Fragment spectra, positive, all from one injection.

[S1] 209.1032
163.0978 = 100 [C8H11N4+]; 122.0714 = 63 [C6H8N3+]; 124.0871 = 60 [C6H10N3+]; 97.0763 = 56 [C5H9N2+]; 56.0502 = 56 [C3H6N+]; 110.0715 = 55 [C5H8N3+]; 83.0608 = 42 [C4H7N2+]; 111.0918 = 41 [C6H11N2+]; 165.1133 = 40 [C8H13N4+]; 70.0658 = 39 [C4H8N+]; 150.1023 = 37 [C8H12N3+]; 136.0868 = 37 [C7H10N3+]; 112.0873 = 37 [C5H10N3+]; 164.0818 = 36 [C8H10N3O+]
Assignment: The ion is C9H13N4O2+. (p = 0.99). Eluted at 5.2 min.
Ranked candidates for C9H14N4O3 [M+H-H2O]+: Carnosine, NCCC(=O)NC(Cc1cnc[nH]1)C(=O)O 0.22; other 0.78

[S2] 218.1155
218.1150 = 100 [C11H17NNaO2+ precursor]; 105.0701 = 35 [C8H9+]; 174.0915 = 34; 111.0442 = 32 [C6H7O2+]; 173.0809 = 32 [C9H12NNaO+•]; 155.0702 = 29; 194.9433 = 23; 83.0496 = 18 [C5H7O+]; 55.0550 = 13 [C4H7+]; 154.9418 = 12; 79.0547 = 10 [C6H7+]; 136.9311 = 10; 91.0546 = 10 [C7H7+]; 113.0597 = 10 [C6H9O2+]
Assignment: The ion is C11H17NNaO2+. Another ion of the same compound would help confirm this. (p = 0.92). Eluted at 2.3 min.

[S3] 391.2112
149.0233 = 100 [C8H5O3+]; 391.2118 = 33 [C22H31O6+ precursor]; 71.0861 = 12 [C5H11+]; 389.1955 = 11; 79.0548 = 11 [C6H7+]; 57.0706 = 10 [C4H9+]; 167.0338 = 10 [C8H7O4+]; 81.0704 = 9 [C6H9+]; 91.0547 = 9 [C7H7+]; 93.0702 = 9 [C7H9+]; 105.0702 = 8 [C8H9+]; 150.0267 = 8; 109.0651 = 7 [C7H9O+]; 137.0458 = 7 [C4H9O5+]
Assignment: The ion is C22H31O6+. (p = 0.97). Eluted at 2.4 min.

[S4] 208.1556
163.0977 = 100 [C8H11N4+]; 165.1132 = 96 [C8H13N4+]; 137.0821 = 73 [C6H9N4+]; 124.0871 = 72 [C6H10N3+]; 83.0609 = 72 [C4H7N2+]; 122.0714 = 70 [C6H8N3+]; 97.0763 = 67 [C5H9N2+]; 56.0502 = 64 [C3H6N+]; 73.0653 = 62; 150.1024 = 62 [C8H12N3+]; 95.0608 = 60 [C5H7N2+]; 166.1090 = 59 [C7H12N5+]; 110.0717 = 57 [C5H8N3+]; 208.1554 = 56 [C10H18N5+ precursor]
Assignment: The ion is C10H18N5+. Another ion of the same compound would help confirm this. (p = 0.93). Eluted at 5.3 min.

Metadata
Organism: Mus musculus
MS platform: Q Exactive
Study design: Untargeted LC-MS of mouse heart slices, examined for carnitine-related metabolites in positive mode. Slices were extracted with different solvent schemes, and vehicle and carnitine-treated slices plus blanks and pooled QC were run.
Sample metadata: latitude and longitude as deposited: 35.19 N, 97.44 W; method: C8 column, positive mode, Q Exactive; extract: methanol-water (1:1); material: heart slices
Study: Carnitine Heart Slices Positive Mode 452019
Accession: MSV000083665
